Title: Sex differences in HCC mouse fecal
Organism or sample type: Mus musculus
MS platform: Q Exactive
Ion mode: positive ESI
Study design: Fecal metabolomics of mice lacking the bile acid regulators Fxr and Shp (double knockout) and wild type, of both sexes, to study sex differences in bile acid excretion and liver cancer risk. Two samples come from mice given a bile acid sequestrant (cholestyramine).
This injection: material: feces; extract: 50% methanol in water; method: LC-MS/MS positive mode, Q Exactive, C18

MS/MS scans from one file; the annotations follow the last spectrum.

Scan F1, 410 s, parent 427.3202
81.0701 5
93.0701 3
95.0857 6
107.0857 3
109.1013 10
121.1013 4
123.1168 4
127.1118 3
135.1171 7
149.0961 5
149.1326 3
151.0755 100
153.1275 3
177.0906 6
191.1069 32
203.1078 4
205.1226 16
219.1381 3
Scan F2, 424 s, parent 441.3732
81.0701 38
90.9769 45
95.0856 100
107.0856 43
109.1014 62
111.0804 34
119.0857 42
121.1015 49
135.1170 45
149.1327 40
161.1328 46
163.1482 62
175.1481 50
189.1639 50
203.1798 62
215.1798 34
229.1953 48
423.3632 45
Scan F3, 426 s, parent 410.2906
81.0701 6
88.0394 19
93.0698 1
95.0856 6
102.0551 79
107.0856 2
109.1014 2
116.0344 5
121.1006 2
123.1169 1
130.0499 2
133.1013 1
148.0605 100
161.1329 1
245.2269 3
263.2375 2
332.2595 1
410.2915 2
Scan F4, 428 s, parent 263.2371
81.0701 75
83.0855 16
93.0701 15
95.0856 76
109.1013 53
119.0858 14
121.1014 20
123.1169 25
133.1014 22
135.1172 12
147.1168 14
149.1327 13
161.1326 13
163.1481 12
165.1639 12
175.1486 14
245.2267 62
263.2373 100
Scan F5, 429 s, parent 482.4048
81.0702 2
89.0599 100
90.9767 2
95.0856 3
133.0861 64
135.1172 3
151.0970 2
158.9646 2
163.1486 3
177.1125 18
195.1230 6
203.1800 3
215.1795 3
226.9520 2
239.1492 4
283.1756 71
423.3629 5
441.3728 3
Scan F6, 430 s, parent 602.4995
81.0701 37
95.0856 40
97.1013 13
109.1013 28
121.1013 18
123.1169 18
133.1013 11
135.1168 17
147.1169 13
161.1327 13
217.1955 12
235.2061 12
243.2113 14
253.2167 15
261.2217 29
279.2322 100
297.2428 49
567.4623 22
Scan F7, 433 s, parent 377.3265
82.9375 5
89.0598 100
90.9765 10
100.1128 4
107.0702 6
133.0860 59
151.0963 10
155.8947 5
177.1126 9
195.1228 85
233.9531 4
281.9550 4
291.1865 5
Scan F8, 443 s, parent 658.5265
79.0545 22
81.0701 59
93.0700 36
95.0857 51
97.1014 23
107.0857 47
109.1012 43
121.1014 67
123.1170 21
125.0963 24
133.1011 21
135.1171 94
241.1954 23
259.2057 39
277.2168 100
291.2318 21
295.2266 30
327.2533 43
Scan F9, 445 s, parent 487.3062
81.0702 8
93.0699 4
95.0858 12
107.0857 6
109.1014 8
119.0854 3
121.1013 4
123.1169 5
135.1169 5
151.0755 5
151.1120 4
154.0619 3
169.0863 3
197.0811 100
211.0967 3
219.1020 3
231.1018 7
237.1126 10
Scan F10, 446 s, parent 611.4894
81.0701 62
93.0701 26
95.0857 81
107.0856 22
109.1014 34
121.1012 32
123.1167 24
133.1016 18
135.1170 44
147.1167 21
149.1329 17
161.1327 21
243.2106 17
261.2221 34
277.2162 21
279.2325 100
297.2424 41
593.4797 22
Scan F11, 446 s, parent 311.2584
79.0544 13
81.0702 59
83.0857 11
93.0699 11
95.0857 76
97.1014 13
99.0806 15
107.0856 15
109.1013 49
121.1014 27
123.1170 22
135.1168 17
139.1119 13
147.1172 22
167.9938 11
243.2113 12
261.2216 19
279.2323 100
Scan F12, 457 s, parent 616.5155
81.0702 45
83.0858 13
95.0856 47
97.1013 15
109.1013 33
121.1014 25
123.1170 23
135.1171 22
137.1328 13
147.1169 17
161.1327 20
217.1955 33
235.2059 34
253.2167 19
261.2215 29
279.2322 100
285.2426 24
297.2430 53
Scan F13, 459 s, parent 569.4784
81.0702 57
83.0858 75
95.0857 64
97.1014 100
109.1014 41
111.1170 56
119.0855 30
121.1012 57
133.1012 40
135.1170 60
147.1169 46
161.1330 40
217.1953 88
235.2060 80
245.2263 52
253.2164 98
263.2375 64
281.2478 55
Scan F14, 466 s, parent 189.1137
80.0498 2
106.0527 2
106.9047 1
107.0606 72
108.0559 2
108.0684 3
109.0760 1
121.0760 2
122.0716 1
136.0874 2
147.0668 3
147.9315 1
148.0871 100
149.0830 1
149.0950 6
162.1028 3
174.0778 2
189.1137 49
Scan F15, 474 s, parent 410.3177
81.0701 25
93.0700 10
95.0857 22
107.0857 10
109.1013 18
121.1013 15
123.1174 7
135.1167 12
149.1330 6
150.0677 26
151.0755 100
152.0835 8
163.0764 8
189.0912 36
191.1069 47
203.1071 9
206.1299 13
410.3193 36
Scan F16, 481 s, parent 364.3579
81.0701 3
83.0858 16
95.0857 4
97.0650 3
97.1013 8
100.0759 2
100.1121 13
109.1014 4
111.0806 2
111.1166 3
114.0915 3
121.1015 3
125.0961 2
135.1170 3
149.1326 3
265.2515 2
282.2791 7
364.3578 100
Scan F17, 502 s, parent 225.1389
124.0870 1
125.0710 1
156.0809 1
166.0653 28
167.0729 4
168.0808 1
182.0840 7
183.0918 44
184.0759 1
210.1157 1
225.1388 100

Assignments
F1 (427.3202): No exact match. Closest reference: a known compound, CC(C)=CCCC(C)=CCCC(C)=CCC=C(C)CCc1cc(O)cc(O)c1O ([M+H]+ 399.2894), shifted by +28.0313 (+C2H4). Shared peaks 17, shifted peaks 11. Ion C28H43O3+, neutral C28H42O3. The scaffold is a hypothesis.
Fragment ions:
  81.0701 C6H9+
  93.0701 C7H9+
  95.0857 C7H11+
  107.0857 C8H11+
  109.1013 C8H13+
  121.1013 C9H13+
  123.1168 C9H15+
  135.1171 C10H15+
  149.1326 C11H17+
  151.0755 C9H11O2+
  153.1275 C10H17O+
  177.0906 C11H13O2+
  191.1069 C12H15O2+
  203.1078 C13H15O2+
  205.1226 C13H17O2+
F2 (441.3732): Ion formula C30H49O2+; adduct and structure open. Class: Prenol lipids. Confidence 1.00.
Fragment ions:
  81.0701 C6H9+
  95.0856 C7H11+
  107.0856 C8H11+
  109.1014 C8H13+
  111.0804 C7H11O+
  119.0857 C9H11+
  121.1015 C9H13+
  135.1170 C10H15+
  149.1327 C11H17+
  161.1328 C12H17+
  163.1482 C12H19+
  175.1481 C13H19+
  189.1639 C14H21+
  203.1798 C15H23+
  215.1798 C16H23+
  229.1953 C17H25+
  423.3632 C30H47O+
F3 (410.2906): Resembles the [M+H]+ spectrum of FA 18:2 amide of aspartic acid (m/z 396.2744); the precursor differs by +CH2. 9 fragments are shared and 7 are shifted. Ion C23H40NO5+, neutral C23H39NO5. The scaffold is a hypothesis.
Fragment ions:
  81.0701 C6H9+
  88.0394 C3H6NO2+
  93.0698 C7H9+
  95.0856 C7H11+
  102.0551 C4H8NO2+
  107.0856 C8H11+
  109.1014 C8H13+
  116.0344 C4H6NO3+
  121.1006 C9H13+
  123.1169 C9H15+
  130.0499 C5H8NO3+
  133.1013 C10H13+
  148.0605 C5H10NO4+
  161.1329 C12H17+
  245.2269 C18H29+
  263.2375 C18H31O+
  410.2915 C23H40NO5+ precursor
F4 (263.2371): Ion formula C18H31O+; adduct and structure open. Class: Fatty Acyls. Confidence 1.00.
Fragment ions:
  81.0701 C6H9+
  83.0855 C6H11+
  93.0701 C7H9+
  95.0856 C7H11+
  109.1013 C8H13+
  119.0858 C9H11+
  121.1014 C9H13+
  123.1169 C9H15+
  133.1014 C10H13+
  135.1172 C10H15+
  147.1168 C11H15+
  149.1327 C11H17+
  161.1326 C12H17+
  163.1481 C12H19+
  165.1639 C12H21+
  175.1486 C13H19+
  245.2267 C18H29+
  263.2373 C18H31O+ precursor
F5 (482.4048): C25H56NO7+; most likely C25H52O7 as [M+NH4]+. No structure assigned. Class: Organooxygen compounds.
Fragment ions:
  195.1230 C8H19O5+
  239.1492 C10H23O6+
  283.1756 C12H27O7+
Candidates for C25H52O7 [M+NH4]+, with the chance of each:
  CCCCCCCCCCCCCOCCOCCOCCOCCOCCOCCO, p=0.28
  CCCCCCCCCCCC(C)OCCOCCOCCOCCOCCOCCO (in silico), p=0.06
  not listed, p=0.66
F6 (602.4995): Ion formula C34H68NO7+; adduct and structure open. Confidence 0.94.
Fragment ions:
  81.0701 C6H9+
  95.0856 C7H11+
  97.1013 C7H13+
  109.1013 C8H13+
  121.1013 C9H13+
  123.1169 C9H15+
  133.1013 C10H13+
  135.1168 C10H15+
  147.1169 C11H15+
  161.1327 C12H17+
  217.1955 C16H25+
  235.2061 C16H27O+
  243.2113 C18H27+
  253.2167 C16H29O2+
  261.2217 C18H29O+
  279.2322 C18H31O2+
  297.2428 C18H33O3+
  567.4623 C34H63O6+
F7 (377.3265): C21H45O5+; most likely C21H44O5 as [M+H]+. No structure assigned. Class: Organooxygen compounds.
Fragment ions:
  107.0702 C4H11O3+
  151.0963 C6H15O4+
  195.1228 C8H19O5+
Candidates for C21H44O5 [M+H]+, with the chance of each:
  2-[2-[2-(2-tridecoxyethoxy)ethoxy]ethoxy]ethanol, CCCCCCCCCCCCCOCCOCCOCCOCCO, p=0.46
  2-[2-[2-[2-(11-methyldodecoxy)ethoxy]ethoxy]ethoxy]ethanol, CC(C)CCCCCCCCCCOCCOCCOCCOCCO, p=0.03
  not listed, p=0.51
F8 (658.5265): C37H72NO8+; most likely C37H68O8 as [M+NH4]+. No structure assigned.
Fragment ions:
  79.0545 C6H7+
  81.0701 C6H9+
  93.0700 C7H9+
  95.0857 C7H11+
  97.1014 C7H13+
  107.0857 C8H11+
  109.1012 C8H13+
  121.1014 C9H13+
  123.1170 C9H15+
  125.0963 C8H13O+
  133.1011 C10H13+
  135.1171 C10H15+
  241.1954 C18H25+
  259.2057 C18H27O+
  277.2168 C18H29O2+
  291.2318 C19H31O2+
  295.2266 C18H31O3+
  327.2533 C19H35O4+
F9 (487.3062): Ion formula C29H43O6+; adduct and structure open. Class: Prenol lipids.
Fragment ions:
  81.0702 C6H9+
  93.0699 C7H9+
  95.0858 C7H11+
  107.0857 C8H11+
  109.1014 C8H13+
  121.1013 C9H13+
  123.1169 C9H15+
  135.1169 C10H15+
  151.0755 C9H11O2+
  197.0811 C10H13O4+
  231.1018 C14H15O3+
  237.1126 C13H17O4+
F10 (611.4894): Best ion formula, uncertain: C36H67O7+.
Fragment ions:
  81.0701 C6H9+
  93.0701 C7H9+
  95.0857 C7H11+
  107.0856 C8H11+
  109.1014 C8H13+
  121.1012 C9H13+
  123.1167 C9H15+
  133.1016 C10H13+
  135.1170 C10H15+
  147.1167 C11H15+
  149.1329 C11H17+
  161.1327 C12H17+
  243.2106 C18H27+
  261.2221 C18H29O+
  277.2162 C18H29O2+
  279.2325 C18H31O2+
  297.2424 C18H33O3+
  593.4797 C36H65O6+
Candidates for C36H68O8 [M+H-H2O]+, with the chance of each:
  CCCCCC=CCC(O)C(O)CCCCCCCC(=O)OC(CCCCCCCC(=O)O)C(O)CCCCCCCCO (in silico), p=0.07
  CCCCCC=CCC(O)C(O)CCCCCCCC(=O)OC(CCCCCCCC(=O)O)C(O)CC(O)CCCCCC (in silico), p=0.06
  not listed, p=0.87
F11 (311.2584): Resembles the [M+H]+ spectrum of FA 18:2;O (m/z 297.2424); the precursor differs by +CH2. (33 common, 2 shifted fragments) Likely C19H34O3, observed as [M+H]+. Probably one more CH2 (methylated form or homolog); the site is not known. The formula is firmer than the structure.
Fragment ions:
  79.0544 C6H7+
  81.0702 C6H9+
  83.0857 C6H11+
  93.0699 C7H9+
  95.0857 C7H11+
  97.1014 C7H13+
  99.0806 C6H11O+
  107.0856 C8H11+
  109.1013 C8H13+
  121.1014 C9H13+
  123.1170 C9H15+
  135.1168 C10H15+
  139.1119 C9H15O+
  147.1172 C11H15+
  243.2113 C18H27+
  261.2216 C18H29O+
  279.2323 C18H31O2+
F12 (616.5155): Ion formula C35H70NO7+; adduct and structure open. Class: Fatty Acyls.
Fragment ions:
  81.0702 C6H9+
  83.0858 C6H11+
  95.0856 C7H11+
  97.1013 C7H13+
  109.1013 C8H13+
  121.1014 C9H13+
  123.1170 C9H15+
  135.1171 C10H15+
  137.1328 C10H17+
  147.1169 C11H15+
  161.1327 C12H17+
  217.1955 C16H25+
  235.2059 C16H27O+
  253.2167 C16H29O2+
  261.2215 C18H29O+
  279.2322 C18H31O2+
  285.2426 C17H33O3+
  297.2430 C18H33O3+
F13 (569.4784): Formula C34H64O6 ([M+H]+), rings plus double bonds: 3. No structure assigned.
Fragment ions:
  81.0702 C6H9+
  83.0858 C6H11+
  95.0857 C7H11+
  97.1014 C7H13+
  109.1014 C8H13+
  111.1170 C8H15+
  119.0855 C9H11+
  121.1012 C9H13+
  133.1012 C10H13+
  135.1170 C10H15+
  147.1169 C11H15+
  161.1330 C12H17+
  217.1953 C16H25+
  235.2060 C16H27O+
  245.2263 C18H29+
  253.2164 C16H29O2+
  263.2375 C18H31O+
  281.2478 C18H33O2+
F14 (189.1137): Ion formula C10H13N4+; adduct and structure open.
Fragment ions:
  107.0606 C6H7N2+
  148.0871 C8H10N3+
  189.1137 C10H13N4+ precursor
F15 (410.3177): The ion is best explained as C28H42O2+.
Fragment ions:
  81.0701 C6H9+
  93.0700 C7H9+
  95.0857 C7H11+
  107.0857 C8H11+
  109.1013 C8H13+
  121.1013 C9H13+
  123.1174 C9H15+
  135.1167 C10H15+
  149.1330 C11H17+
  150.0677 C9H10O2+•
  151.0755 C9H11O2+
  163.0764 C10H11O2+
  189.0912 C12H13O2+
  191.1069 C12H15O2+
  203.1071 C13H15O2+
  206.1299 C13H18O2+•
  410.3193 C28H42O2+ precursor
F16 (364.3579): C24H46NO+; most likely C24H45NO as [M+H]+. No structure assigned. Confidence 0.87.
Fragment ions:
  81.0701 C6H9+
  83.0858 C6H11+
  95.0857 C7H11+
  97.0650 C6H9O+
  97.1013 C7H13+
  100.0759 C5H10NO+
  100.1121 C6H14N+
  109.1014 C8H13+
  111.0806 C7H11O+
  111.1166 C8H15+
  114.0915 C6H12NO+
  121.1015 C9H13+
  125.0961 C8H13O+
  135.1170 C10H15+
  149.1326 C11H17+
  282.2791 C18H36NO+
  364.3578 C24H46NO+ precursor
F17 (225.1389): C15H17N2+; most likely C15H16N2 as [M+H]+. No structure assigned. Confidence 0.99.
Fragment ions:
  166.0653 C12H8N+
  182.0840 C12H10N2+•
  183.0918 C12H11N2+
  225.1388 C15H17N2+ precursor
